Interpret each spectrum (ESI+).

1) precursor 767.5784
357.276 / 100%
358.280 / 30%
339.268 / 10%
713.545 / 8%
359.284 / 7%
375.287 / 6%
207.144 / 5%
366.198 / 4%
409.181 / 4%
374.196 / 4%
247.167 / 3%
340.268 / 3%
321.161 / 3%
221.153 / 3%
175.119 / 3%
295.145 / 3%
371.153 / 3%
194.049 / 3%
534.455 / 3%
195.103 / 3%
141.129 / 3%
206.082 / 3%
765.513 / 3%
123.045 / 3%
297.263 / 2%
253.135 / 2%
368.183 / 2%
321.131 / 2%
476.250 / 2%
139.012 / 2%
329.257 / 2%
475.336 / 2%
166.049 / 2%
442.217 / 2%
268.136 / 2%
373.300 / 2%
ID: Likely formula C48H78O7 ([M+H]+, ion C48H79O7+). Estimated probability 0.94. RT = 575 s.
Peak assignments: 713.545 C48H73O4+ loss of 3 H2O; 375.287 C24H39O3+; 357.276 C24H37O2+; 339.268 C24H35O+
Candidates for C48H78O7 [M+H]+, with the chance of each: CC(CCC(=O)OC1CCC2(C)C(C1)CC(O)C1C2CCC2(C)C(C(C)CCC(=O)O)CCC12)C1CCC2C3C(O)CC4CC(O)CCC4(C)C3CCC12C, p=14%; none of these, p=86%

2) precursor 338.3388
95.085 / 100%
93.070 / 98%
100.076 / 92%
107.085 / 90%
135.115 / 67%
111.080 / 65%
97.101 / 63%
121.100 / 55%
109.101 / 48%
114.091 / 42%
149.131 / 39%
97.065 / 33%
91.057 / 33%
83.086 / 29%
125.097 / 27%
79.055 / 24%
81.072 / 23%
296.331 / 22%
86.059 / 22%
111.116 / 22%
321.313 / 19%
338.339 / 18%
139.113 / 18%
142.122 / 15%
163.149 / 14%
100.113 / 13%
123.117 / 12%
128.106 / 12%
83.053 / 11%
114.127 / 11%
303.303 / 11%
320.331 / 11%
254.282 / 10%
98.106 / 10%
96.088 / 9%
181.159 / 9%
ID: Tentative: FA 22:1 amide (C22H43NO, [M+H]+). The chain is known only by its carbons and double bonds. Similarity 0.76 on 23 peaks. RT = 588 s.
Peak assignments: 338.339 precursor; 296.331 C20H42N+ loss of C2H2O; 149.131 C11H17+; 135.115 C10H15+; 128.106 C7H14NO+; 123.117 C9H15+; 121.100 C9H13+; 114.091 C6H12NO+; 111.080 C7H11O+; 109.101 C8H13+; 107.085 C8H11+; 100.076 C5H10NO+; 97.101 C7H13+; 95.085 C7H11+

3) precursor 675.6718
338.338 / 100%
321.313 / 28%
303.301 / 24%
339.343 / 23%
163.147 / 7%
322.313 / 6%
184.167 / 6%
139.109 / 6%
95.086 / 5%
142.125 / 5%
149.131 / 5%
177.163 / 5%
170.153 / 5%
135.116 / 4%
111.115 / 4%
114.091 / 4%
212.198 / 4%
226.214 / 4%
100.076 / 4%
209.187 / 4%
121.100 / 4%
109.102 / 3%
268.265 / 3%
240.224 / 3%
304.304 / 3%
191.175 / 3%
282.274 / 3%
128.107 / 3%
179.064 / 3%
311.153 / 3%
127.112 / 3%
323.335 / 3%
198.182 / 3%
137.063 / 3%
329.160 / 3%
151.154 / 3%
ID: Ion formula C44H87N2O2+; adduct and structure open. Estimated probability 0.99. RT = 588 s.
Peak assignments: 338.338 C22H44NO+; 321.313 C22H41O+; 226.214 C14H28NO+; 212.198 C13H26NO+; 177.163 C13H21+; 170.153 C10H20NO+; 163.147 C12H19+; 149.131 C11H17+; 135.116 C10H15+; 114.091 C6H12NO+; 111.115 C8H15+; 95.086 C7H11+

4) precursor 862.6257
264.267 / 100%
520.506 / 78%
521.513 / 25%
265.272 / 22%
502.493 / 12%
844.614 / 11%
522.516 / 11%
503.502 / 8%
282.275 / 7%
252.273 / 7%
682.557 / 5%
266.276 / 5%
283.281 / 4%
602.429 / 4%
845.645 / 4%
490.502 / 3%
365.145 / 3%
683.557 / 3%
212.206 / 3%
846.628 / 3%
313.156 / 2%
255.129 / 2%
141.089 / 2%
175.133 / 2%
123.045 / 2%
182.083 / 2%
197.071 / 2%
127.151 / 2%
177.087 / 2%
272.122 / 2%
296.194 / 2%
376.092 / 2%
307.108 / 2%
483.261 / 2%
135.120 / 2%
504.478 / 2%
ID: Hex2Cer 18:1;O2/16:0, C46H87NO13, [M+H]+ (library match). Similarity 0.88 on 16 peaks. RT = 619 s.
Peak assignments: 844.614 C46H86NO12+ loss of H2O; 520.506 C34H66NO2+; 502.493 C34H64NO+; 264.267 C18H34N+

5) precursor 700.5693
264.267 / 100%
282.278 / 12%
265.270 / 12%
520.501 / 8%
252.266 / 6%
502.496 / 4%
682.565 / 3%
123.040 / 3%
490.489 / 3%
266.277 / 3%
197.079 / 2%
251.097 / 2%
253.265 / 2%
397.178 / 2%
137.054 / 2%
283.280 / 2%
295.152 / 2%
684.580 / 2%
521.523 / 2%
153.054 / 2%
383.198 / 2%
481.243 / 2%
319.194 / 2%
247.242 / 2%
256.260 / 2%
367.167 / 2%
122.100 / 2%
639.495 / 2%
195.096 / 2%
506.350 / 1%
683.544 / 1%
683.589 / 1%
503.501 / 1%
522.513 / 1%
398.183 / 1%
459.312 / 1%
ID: Level 3: HexCer 18:1;O2/16:0 | C40H77NO8 | [M+H]+. RT = 648 s.
Peak assignments: 502.496 C34H64NO+; 282.278 C18H36NO+; 264.267 C18H34N+; 252.266 C17H34N+

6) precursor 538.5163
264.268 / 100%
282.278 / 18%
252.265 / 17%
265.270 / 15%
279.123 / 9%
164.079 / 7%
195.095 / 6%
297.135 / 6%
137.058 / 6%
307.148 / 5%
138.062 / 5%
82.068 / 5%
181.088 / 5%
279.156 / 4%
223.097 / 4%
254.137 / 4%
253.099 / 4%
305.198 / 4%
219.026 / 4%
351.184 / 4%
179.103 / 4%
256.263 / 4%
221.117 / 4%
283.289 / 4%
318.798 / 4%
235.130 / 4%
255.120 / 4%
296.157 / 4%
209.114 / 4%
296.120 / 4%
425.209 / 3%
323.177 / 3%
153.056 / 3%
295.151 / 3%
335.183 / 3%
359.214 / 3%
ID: ceramide; Cer 18:1;O2/16:0; C34H67NO3; [M+H]+. RT = 747 s.
Peak assignments: 282.278 C18H36NO+; 264.268 C18H34N+; 252.265 C17H34N+; 137.058 C8H9O2+

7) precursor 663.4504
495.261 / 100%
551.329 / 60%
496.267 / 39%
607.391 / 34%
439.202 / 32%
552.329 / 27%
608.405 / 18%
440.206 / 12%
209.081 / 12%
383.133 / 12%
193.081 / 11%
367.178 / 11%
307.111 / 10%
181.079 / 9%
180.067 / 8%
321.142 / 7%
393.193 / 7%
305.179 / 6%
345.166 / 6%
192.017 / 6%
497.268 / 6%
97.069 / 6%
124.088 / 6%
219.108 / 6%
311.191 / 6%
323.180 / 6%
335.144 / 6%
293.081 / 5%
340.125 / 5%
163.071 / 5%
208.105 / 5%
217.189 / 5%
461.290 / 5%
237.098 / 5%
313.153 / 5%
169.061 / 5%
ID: Ion formula C42H64O4P+; adduct and structure open. Estimated probability 0.95. RT = 770 s.
Peak assignments: 607.391 C38H56O4P+ loss of C4H8; 551.329 C34H48O4P+; 495.261 C30H40O4P+; 439.202 C26H32O4P+; 335.144 C25H19O+; 323.180 C25H23+; 313.153 C16H26O4P+; 307.111 C23H15O+; 169.061 C5H14O4P+

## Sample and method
Acquired on: maXis
Study design: Fecal sample LC-MS/MS data from patients with varying inflammatory bowel disease severity.
This injection: run type: blank
Data set: IBD Severity
Keywords: IBD
